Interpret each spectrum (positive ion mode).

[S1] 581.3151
81.0704 11% <C6H9+>
85.0290 12% <C4H5O2+>
93.0704 5% <C7H9+>
95.0860 12% <C7H11+>
105.0702 10% <C8H9+>
107.0858 12% <C8H11+>
109.1015 13% <C8H13+>
119.0859 14% <C9H11+>
121.1016 6% <C9H13+>
123.1173 5% <C9H15+>
125.0965 2%
127.0393 3%
127.1121 6% <C8H15O+>
133.0650 12% <C9H9O+>
133.1012 10% <C10H13+>
135.1169 19% <C10H15+>
143.1061 8% <C8H15O2+>
145.0499 5% <C6H9O4+>
145.1015 4% <C11H13+>
147.1166 10% <C11H15+>
149.1323 2%
159.1167 3%
161.1324 5% <C12H17+>
175.0394 4% <C10H7O3+>
175.0761 3%
177.0549 12% <C10H9O3+>
195.0652 100% <C10H11O4+>
203.1792 20% <C15H23+>
207.0653 15% <C11H11O4+>
221.1902 13% <C15H25O+>
287.0562 3%
289.0532 5%
321.0969 4%
519.2550 4%
545.2367 4%
563.2477 9%
What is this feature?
C27H49O13+; most likely C27H48O13 as [M+H]+. No structure assigned. RT = 3.5 min

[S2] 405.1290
225.0659 7% <C13H9N2O2+>
239.0815 5% <C14H11N2O2+>
243.0762 2%
245.1283 31% <C14H17N2O2+>
253.0961 5%
255.1131 3%
257.0913 4%
267.0758 7% <C15H11N2O3+>
271.1072 7% <C15H15N2O3+>
281.0917 11% <C16H13N2O3+>
285.0858 3%
289.1179 7% <C15H17N2O4+>
293.0921 5% <C17H13N2O3+>
299.1022 29% <C16H15N2O4+>
301.1182 3%
309.0866 26% <C17H13N2O4+>
311.1023 8% <C17H15N2O4+>
317.1133 3%
327.0973 62% <C17H15N2O5+>
329.1129 8% <C17H17N2O5+>
337.0815 3%
345.1079 71% <C17H17N2O6+>
355.0919 8% <C18H15N2O6+>
373.1028 100% <C18H17N2O7+>
387.1166 4%
405.1294 9% <C19H21N2O8+ precursor>
What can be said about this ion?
C19H21N2O8+; most likely C19H20N2O8 as [M+H]+. No structure assigned. RT = 3.5 min

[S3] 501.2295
81.0705 2% <C6H9+>
85.0292 2% <C4H5O2+>
93.0704 1% <C7H9+>
95.0858 1% <C7H11+>
97.0290 1% <C5H5O2+>
107.0859 1% <C8H11+>
109.0292 1% <C6H5O2+>
109.1016 1% <C8H13+>
111.0814 1% <C7H11O+>
119.0856 1% <C9H11+>
121.1015 1% <C9H13+>
127.0394 2% <C6H7O3+>
133.1014 1% <C10H13+>
137.0600 2% <C8H9O2+>
141.0183 3% <C6H5O4+>
145.0497 2% <C6H9O4+>
147.1164 1% <C11H15+>
159.1167 1% <C12H15+>
163.0751 4% <C10H11O2+>
164.0792 1%
187.1480 1% <C14H19+>
203.0680 1% <C10H12NaO3+>
203.1439 1% <C14H19O+>
245.0632 2% <C8H14NaO7+>
279.1564 1% <C14H24NaO4+>
309.1289 1%
321.2397 1% <C18H34NaO3+>
334.3740 1%
339.1784 1% <C16H28NaO6+>
363.0895 13% <C12H20NaO11+>
365.1050 12% <C12H22NaO11+>
365.1472 1%
375.1778 2%
439.2179 1% <C19H35O11+>
439.2782 1%
501.2306 100% <C22H38NaO11+ precursor>
Annotation?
C22H38NaO11+; most likely C22H38O11 as [M+Na]+. No structure assigned. RT = 3.8 min.
Candidates for C22H38O11 [M+Na]+, with the chance of each: Jasminoside N, CC(C)=CCCC(C)=CCOC1OC(COC2OC(CO)C(O)C(O)C2O)C(O)C(O)C1O (8%); CC(C)=CCCC(C)=CCOC1OC(CO)C(OC2OC(CO)C(O)C(O)C2O)C(O)C1O (6%); something else (86%)

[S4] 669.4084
79.0547 10% <C6H7+>
81.0704 75% <C6H9+>
83.0861 21% <C6H11+>
85.0288 24% <C4H5O2+>
93.0703 28% <C7H9+>
95.0859 100% <C7H11+>
97.1016 19% <C7H13+>
105.0702 10% <C8H9+>
107.0859 38% <C8H11+>
109.1014 68% <C8H13+>
111.1170 26% <C8H15+>
119.0855 10% <C9H11+>
121.1013 42% <C9H13+>
123.1170 59% <C9H15+>
125.1327 10% <C9H17+>
133.1011 10% <C10H13+>
135.1169 52% <C10H15+>
137.1324 39% <C10H17+>
139.1115 14% <C9H15O+>
145.0494 14% <C6H9O4+>
147.1165 23% <C11H15+>
149.1323 60% <C11H17+>
151.1480 16% <C11H19+>
153.1275 10% <C10H17O+>
161.1323 11% <C12H17+>
163.1481 36% <C12H19+>
165.1639 11% <C12H21+>
177.1636 18% <C13H21+>
189.1636 10% <C14H21+>
191.1790 16% <C14H23+>
203.1791 13% <C15H23+>
217.1951 16% <C16H25+>
273.2573 41% <C20H33+>
291.2678 40% <C20H35O+>
297.2787 38% <C19H37O2+>
309.2782 38% <C20H37O2+>
What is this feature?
Composition C32H61O14+; not identified further. Class: Fatty Acyls. RT = 3.8 min

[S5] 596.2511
79.0548 5% <C6H7+>
81.0341 3%
81.0704 100% <C6H9+>
85.0289 53% <C4H5O2+>
87.0083 8% <C3H3O3+>
93.0703 4% <C7H9+>
95.0860 22% <C7H11+>
97.0288 14% <C5H5O2+>
99.0444 4% <C5H7O2+>
105.0186 22% <C3H5O4+>
105.0703 6% <C8H9+>
107.0858 7% <C8H11+>
109.0287 8% <C6H5O2+>
109.1014 5% <C8H13+>
119.0856 5% <C9H11+>
121.1012 3%
123.1168 2%
127.0390 28% <C6H7O3+>
133.1011 3%
137.1324 32% <C10H17+>
141.0182 10% <C6H5O4+>
145.0495 10% <C6H9O4+>
147.1166 6% <C11H15+>
159.0288 4% <C6H7O5+>
161.1324 3%
189.0397 4%
203.1791 11% <C15H23+>
213.0389 2%
231.0497 11% <C9H11O7+>
249.0576 2%
273.0602 4%
389.0727 3%
Which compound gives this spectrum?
C25H42NO15+; most likely C25H38O15 as [M+NH4]+. No structure assigned. RT = 3.9 min

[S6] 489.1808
79.0549 4%
81.0341 7% <C5H5O+>
81.0704 10% <C6H9+>
85.0291 3%
91.0547 6% <C7H7+>
93.0703 12% <C7H9+>
95.0859 7% <C7H11+>
97.0288 3%
105.0703 11% <C8H9+>
107.0857 6% <C8H11+>
109.0288 3%
109.0651 2%
109.1016 5% <C8H13+>
119.0856 8% <C9H11+>
121.0652 6% <C8H9O+>
121.1013 88% <C9H13+>
123.0807 3%
123.1169 6% <C9H15+>
127.0388 3%
131.0858 4%
135.1167 4%
137.1324 3%
139.1118 2%
147.0438 14% <C9H7O2+>
147.1166 2%
149.0960 100% <C10H13O+>
151.0755 4% <C9H11O2+>
163.0753 22% <C10H11O2+>
165.0912 3%
167.1065 3%
179.0337 26% <C9H7O4+>
191.0341 2%
293.1376 14% <C16H21O5+>
309.1126 4%
311.1498 5% <C16H23O6+>
313.1618 24%
What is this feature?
Level 4: C18H32O15 | [M+H]+. RT = 3.9 min

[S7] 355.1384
79.0548 22% <C6H7+>
81.0705 6% <C6H9+>
83.0132 2%
91.0547 8% <C7H7+>
93.0701 6% <C7H9+>
95.0859 3%
97.0651 4% <C6H9O+>
105.0704 6% <C8H9+>
107.0493 8% <C7H7O+>
107.0858 100% <C8H11+>
109.0651 5% <C7H9O+>
109.1015 4%
117.0701 2%
125.0598 3%
125.0961 2%
135.0804 61% <C9H11O+>
149.0961 3%
153.0909 17% <C9H13O2+>
163.0752 89% <C10H11O2+>
169.0131 2%
177.0910 2%
181.0854 8% <C10H13O3+>
195.1016 3%
Best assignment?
C17H23O8+; most likely C17H22O8 as [M+H]+. No structure assigned. Class: Prenol lipids. RT = 4.1 min

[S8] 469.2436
79.0549 7% <C6H7+>
81.0343 7% <C5H5O+>
81.0704 30% <C6H9+>
83.0863 7% <C6H11+>
85.0289 21% <C4H5O2+>
91.0547 20% <C7H7+>
93.0703 100% <C7H9+>
95.0500 7% <C6H7O+>
95.0860 45% <C7H11+>
97.0289 9% <C5H5O2+>
105.0190 7% <C3H5O4+>
105.0702 45% <C8H9+>
107.0859 47% <C8H11+>
109.0286 10% <C6H5O2+>
109.1014 89% <C8H13+>
111.0807 20% <C7H11O+>
119.0857 45% <C9H11+>
121.1013 30% <C9H13+>
123.1171 11% <C9H15+>
125.0962 8% <C8H13O+>
127.0390 11% <C6H7O3+>
131.0863 7% <C10H11+>
133.1011 23% <C10H13+>
135.1169 44% <C10H15+>
145.1007 11% <C11H13+>
147.1167 70% <C11H15+>
157.1016 7% <C12H13+>
159.1166 10% <C12H15+>
161.1325 18% <C12H17+>
173.1323 8% <C13H17+>
175.1491 6% <C13H19+>
201.1641 8% <C15H21+>
203.1793 37% <C15H23+>
229.0471 8%
261.1836 7%
469.2413 30% <C24H37O9+ precursor>
What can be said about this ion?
Composition C24H37O9+; not identified further. RT = 4.2 min

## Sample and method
Sample origin: Stachytarpheta cayennensis
MS platform: Q Exactive
Run details: extract: methanol-water (4:1); material: plant; method: C18 reverse phase, positive mode, Q Exactive; latitude and longitude as deposited: 21.62 N, 158.02 W
Data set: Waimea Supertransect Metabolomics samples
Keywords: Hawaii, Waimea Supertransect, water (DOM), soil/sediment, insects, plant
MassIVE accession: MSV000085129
